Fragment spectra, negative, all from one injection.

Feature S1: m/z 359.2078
mz = 59.0139 i = 100 annotation = C2H3O2-
mz = 71.0140 i = 4
mz = 101.0246 i = 4
Interpretation: C18H31O7-; most likely C18H32O7 as [M-H]-. No structure assigned. (p = 0.85). CE 27.5.

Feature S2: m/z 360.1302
mz = 138.0562 i = 100 annotation = C7H8NO2-
mz = 59.0139 i = 8 annotation = C2H3O2-
mz = 123.0329 i = 5
mz = 132.0456 i = 4 annotation = C8H6NO-
mz = 72.9932 i = 4 annotation = C2HO3-
mz = 139.0598 i = 4
Interpretation: The ion is C15H22NO9-. (p = 0.99). CE 27.5.

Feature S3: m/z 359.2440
mz = 285.2070 i = 100 annotation = C16H29O4- (loss of C3H6O2)
mz = 223.2067 i = 83 annotation = C15H27O- (loss of C4H8O5)
mz = 267.1965 i = 62 annotation = C16H27O3- (loss of C3H8O3)
mz = 359.2442 i = 39 annotation = precursor
mz = 286.2100 i = 11
mz = 224.2101 i = 7
mz = 268.1992 i = 7
Interpretation: The ion is C19H35O6-. (p = 1.00). CE 27.5.

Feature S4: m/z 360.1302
mz = 138.0562 i = 100 annotation = C7H8NO2-
mz = 59.0138 i = 44 annotation = C2H3O2-
mz = 282.0981 i = 15
mz = 300.1089 i = 6 annotation = C13H18NO7- (loss of C2H4O2)
mz = 71.0138 i = 5 annotation = C3H3O2-
mz = 132.0459 i = 5 annotation = C8H6NO-
mz = 101.0247 i = 5 annotation = C4H5O3-
mz = 123.0325 i = 4
mz = 255.1143 i = 4
mz = 139.0596 i = 4
mz = 72.9932 i = 4
mz = 135.0454 i = 4
Interpretation: The ion is C15H22NO9-. (p = 0.99). CE 27.5.

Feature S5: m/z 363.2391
mz = 59.0138 i = 100 annotation = C2H3O2-
mz = 75.0087 i = 8 annotation = C2H3O3-
Interpretation: The ion is C18H35O7-. (p = 0.98). CE 27.5.

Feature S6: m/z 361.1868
mz = 59.0138 i = 100 annotation = C2H3O2-
mz = 319.1769 i = 31 annotation = C15H27O7- (loss of C2H2O)
mz = 71.0138 i = 20 annotation = C3H3O2-
mz = 101.0245 i = 16 annotation = C4H5O3-
mz = 89.0245 i = 9 annotation = C3H5O3-
mz = 113.0247 i = 8 annotation = C5H5O3-
mz = 161.0457 i = 8 annotation = C6H9O5-
mz = 85.0295 i = 7 annotation = C4H5O2-
mz = 73.0295 i = 5 annotation = C3H5O2-
mz = 319.2128 i = 5
mz = 301.1668 i = 4 annotation = C15H25O6- (loss of C2H4O2)
mz = 119.0350 i = 4 annotation = C4H7O4-
mz = 320.1794 i = 4
mz = 361.1878 i = 4 annotation = precursor
Interpretation: The ion is C17H29O8-. (p = 1.00). CE 27.5.

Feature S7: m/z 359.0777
mz = 271.0978 i = 100 annotation = C16H15O4- (loss of C2O4)
mz = 242.0586 i = 63 annotation = C14H10O4-•
mz = 109.0297 i = 56 annotation = C6H5O2-
mz = 108.0218 i = 22 annotation = C6H4O2-•
mz = 161.0609 i = 22 annotation = C10H9O2- (loss of C8H6O6)
mz = 243.0652 i = 17
mz = 135.0453 i = 16 annotation = C8H7O2-
mz = 149.0610 i = 13 annotation = C9H9O2-
mz = 359.0775 i = 12 annotation = precursor
mz = 272.1008 i = 11
mz = 241.0510 i = 7 annotation = C14H9O4- (loss of C4H6O4)
mz = 115.0039 i = 6 annotation = C4H3O4-
mz = 71.0138 i = 6 annotation = C3H3O2-
mz = 123.0453 i = 6 annotation = C7H7O2-
mz = 59.0138 i = 6 annotation = C2H3O2-
mz = 148.0533 i = 5
mz = 121.0297 i = 5 annotation = C7H5O2-
mz = 133.0296 i = 5 annotation = C8H5O2-
mz = 179.0349 i = 4 annotation = C9H7O4- (loss of C9H8O4)
mz = 163.0770 i = 4
mz = 253.0871 i = 3
mz = 213.0554 i = 3
Interpretation: C18H15O8-; most likely C18H16O8 as [M-H]-. No structure assigned. Class: Stilbenes. (p = 0.99). CE 27.5.
Ranked candidates for C18H16O8 [M-H]-: O=C(O)C1C(C(=O)O)C(c2ccc(O)c(O)c2)C1c1ccc(O)c(O)c1 (in silico) (16%); O=C(O)C1C(c2ccc(O)c(O)c2)C(C(=O)O)C1c1ccc(O)c(O)c1 (9%); other (75%)

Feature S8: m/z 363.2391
mz = 59.0138 i = 100 annotation = C2H3O2-
Interpretation: The ion is C18H35O7-. (p = 0.95). CE 27.5.

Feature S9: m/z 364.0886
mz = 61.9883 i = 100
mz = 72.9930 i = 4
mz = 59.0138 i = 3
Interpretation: Formula only (level 4): ion C13H18NO11-; adduct uncertain. CE 27.5.

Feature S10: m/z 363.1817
mz = 363.1813 i = 100 annotation = precursor
mz = 301.1808 i = 50 annotation = C19H25O3- (loss of CH2O3)
mz = 241.1598 i = 38 annotation = C17H21O- (loss of C3H6O5)
mz = 257.1911 i = 17 annotation = C18H25O- (loss of C2H2O5)
mz = 345.1711 i = 13 annotation = C20H25O5- (loss of H2O)
mz = 302.1841 i = 7
mz = 59.0138 i = 7 annotation = C2H3O2-
mz = 319.1916 i = 6 annotation = C19H27O4- (loss of CO2)
mz = 242.1633 i = 5
mz = 275.2019 i = 4 annotation = C18H27O2- (loss of C2O4)
mz = 283.1692 i = 4
mz = 255.1751 i = 3
mz = 165.0560 i = 3 annotation = C9H9O3- (loss of C11H18O3)
mz = 137.0972 i = 2
mz = 346.1743 i = 2
mz = 258.1945 i = 2
Interpretation: C20H27O6-; most likely C20H28O6 as [M-H]-. No structure assigned. (p = 0.98). CE 27.5.

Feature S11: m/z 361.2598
mz = 59.0138 i = 100 annotation = C2H3O2-
mz = 317.1754 i = 21
mz = 71.0321 i = 19
mz = 231.1756 i = 14 annotation = C16H23O- (loss of C3H14O5)
mz = 233.1543 i = 11
mz = 273.1853 i = 10
mz = 281.1152 i = 7
mz = 349.9695 i = 7
mz = 52.9424 i = 6
Interpretation: The ion is C19H37O6-. (p = 0.99). CE 27.5.

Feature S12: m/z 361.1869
mz = 361.1870 i = 100 annotation = precursor
mz = 59.0139 i = 18 annotation = C2H3O2-
mz = 71.0139 i = 15 annotation = C3H3O2-
mz = 101.0245 i = 11 annotation = C4H5O3-
mz = 85.0296 i = 8 annotation = C4H5O2-
mz = 199.1340 i = 7 annotation = C11H19O3- (loss of C6H10O5)
mz = 73.0295 i = 4 annotation = C3H5O2-
mz = 83.0140 i = 4 annotation = C4H3O2-
mz = 113.0245 i = 3 annotation = C5H5O3-
mz = 89.0245 i = 3 annotation = C3H5O3-
mz = 72.9931 i = 2 annotation = C2HO3-
mz = 99.0089 i = 2 annotation = C4H3O3-
mz = 55.0187 i = 2 annotation = C3H3O-
mz = 57.0344 i = 2 annotation = C3H5O-
mz = 95.0139 i = 2 annotation = C5H3O2-
mz = 343.1761 i = 2
mz = 87.0090 i = 1 annotation = C3H3O3-
mz = 58.0059 i = 1
mz = 75.0091 i = 1 annotation = C2H3O3-
mz = 111.0089 i = 1 annotation = C5H3O3-
mz = 181.1240 i = 1
mz = 86.0012 i = 1
mz = 119.0352 i = 1
mz = 139.1132 i = 1
Interpretation: C17H29O8-; most likely C17H30O8 as [M-H]-. No structure assigned. (p = 0.99). CE 27.5.

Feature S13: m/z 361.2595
mz = 59.0138 i = 100 annotation = C2H3O2-
mz = 224.0691 i = 17
mz = 317.1749 i = 11
mz = 231.1749 i = 6
mz = 191.1446 i = 4
Interpretation: The ion is C19H37O6-. (p = 0.99). CE 27.5.

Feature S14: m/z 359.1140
mz = 125.0245 i = 100 annotation = C6H5O3-
mz = 65.0033 i = 16 annotation = C4HO-
mz = 57.0345 i = 13 annotation = C3H5O-
mz = 359.1138 i = 11 annotation = precursor
mz = 83.0139 i = 10 annotation = C4H3O2-
mz = 315.1242 i = 5 annotation = C18H19O5- (loss of CO2)
mz = 126.0278 i = 3
Interpretation: Best ion formula, uncertain: C19H19O7-. (p = 0.80). CE 27.5.

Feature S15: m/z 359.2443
mz = 285.2072 i = 100 annotation = C16H29O4- (loss of C3H6O2)
mz = 223.2068 i = 81 annotation = C15H27O- (loss of C4H8O5)
mz = 267.1966 i = 62 annotation = C16H27O3- (loss of C3H8O3)
mz = 359.2440 i = 40 annotation = precursor
mz = 286.2108 i = 12
mz = 224.2105 i = 7
mz = 268.2003 i = 6
Interpretation: The ion is C19H35O6-. (p = 1.00). CE 27.5.

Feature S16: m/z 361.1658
mz = 361.1658 i = 100 annotation = precursor
mz = 317.1758 i = 41 annotation = C19H25O4- (loss of CO2)
mz = 231.1754 i = 30 annotation = C16H23O- (loss of C4H2O5)
mz = 273.1862 i = 22 annotation = C18H25O2- (loss of C2O4)
mz = 275.1654 i = 14 annotation = C17H23O3- (loss of C3H2O3)
mz = 191.1443 i = 14 annotation = C13H19O- (loss of C7H6O5)
mz = 233.1548 i = 11 annotation = C15H21O2- (loss of C5H4O4)
mz = 167.1444 i = 10 annotation = C11H19O- (loss of C9H6O5)
mz = 207.1756 i = 9
mz = 293.1757 i = 8
mz = 125.0246 i = 8 annotation = C6H5O3-
mz = 83.0140 i = 7 annotation = C4H3O2-
mz = 318.1791 i = 6
mz = 57.0345 i = 5 annotation = C3H5O-
mz = 249.1864 i = 5
mz = 319.1554 i = 5 annotation = C18H23O5- (loss of C2H2O)
mz = 123.0452 i = 5 annotation = C7H7O2-
mz = 81.0347 i = 4 annotation = C5H5O-
mz = 245.1908 i = 4
mz = 232.1789 i = 3
mz = 277.1448 i = 3 annotation = C16H21O4- (loss of C4H4O2)
mz = 274.1893 i = 3
mz = 133.0661 i = 2 annotation = C9H9O-
mz = 225.1865 i = 2
mz = 189.1648 i = 2 annotation = C14H21- (loss of C6H4O6)
mz = 65.0034 i = 2 annotation = C4HO-
mz = 135.0455 i = 2 annotation = C8H7O2-
mz = 192.1473 i = 1
mz = 276.1683 i = 1
mz = 59.0138 i = 1
mz = 208.1789 i = 1
Interpretation: C20H25O6-; most likely C20H26O6 as [M-H]-. No structure assigned. (p = 1.00). CE 27.5.

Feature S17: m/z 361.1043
mz = 361.1042 i = 100 annotation = precursor
mz = 132.0457 i = 40 annotation = C8H6NO-
mz = 255.1140 i = 33 annotation = C15H15N2O2- (loss of C2H2O5)
mz = 72.9931 i = 30 annotation = C2HO3-
mz = 133.0537 i = 24 annotation = C8H7NO-•
mz = 287.1038 i = 22 annotation = C15H15N2O4- (loss of C2H2O3)
mz = 243.1143 i = 20 annotation = C14H15N2O2- (loss of C3H2O5)
mz = 299.1036 i = 18
mz = 165.0434 i = 17 annotation = C8H7NO3-•
mz = 122.0613 i = 16 annotation = C7H8NO-
mz = 317.1142 i = 14
mz = 212.1082 i = 10 annotation = C14H14NO- (loss of C3H3NO6)
mz = 201.1036 i = 8 annotation = C12H13N2O- (loss of C5H4O6)
mz = 209.0333 i = 8 annotation = C9H7NO5-•
mz = 343.0940 i = 8 annotation = C17H15N2O6- (loss of H2O)
mz = 177.0429 i = 7 annotation = C9H7NO3-•
mz = 110.0612 i = 5 annotation = C6H8NO-
mz = 213.1031 i = 5 annotation = C13H13N2O- (loss of C4H4O6)
mz = 256.1178 i = 4
mz = 166.0502 i = 3
mz = 176.0352 i = 2 annotation = C9H6NO3- (loss of C8H11NO4)
mz = 288.1070 i = 2
mz = 244.1173 i = 2
mz = 138.0559 i = 2 annotation = C7H8NO2-
mz = 229.0970 i = 2
mz = 300.1059 i = 2
mz = 186.0926 i = 2
mz = 243.1387 i = 2
mz = 134.0611 i = 1
mz = 318.1172 i = 1
mz = 95.0502 i = 1
mz = 123.0642 i = 1
mz = 148.0408 i = 1
mz = 271.1081 i = 1
Interpretation: Best ion formula, uncertain: C17H17N2O7-. (p = 0.78). CE 27.5.

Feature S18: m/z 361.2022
mz = 145.0296 i = 100 annotation = C9H5O2-
mz = 361.2022 i = 20 annotation = precursor
mz = 117.0347 i = 17 annotation = C8H5O-
mz = 215.1652 i = 11 annotation = C12H23O3- (loss of C9H6O2)
mz = 119.0503 i = 7 annotation = C8H7O-
mz = 146.0330 i = 6
mz = 163.0400 i = 4 annotation = C9H7O3- (loss of C12H22O2)
Interpretation: C21H29O5-; most likely C21H30O5 as [M-H]-. No structure assigned. Class: Cinnamic acids and derivatives. (p = 0.99). CE 27.5.
Ranked candidates for C21H30O5 [M-H]-: O=C(O)CCCCCCCCCCCOC(=O)C=Cc1ccc(O)cc1 (in silico) (21%); other (79%)

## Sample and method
Source given for the study: Nephrolepis auriculata
Acquired on: Q Exactive
Project: Reference metabolome of Nephrolepis auriculata, several tissues, redundant spectra removed
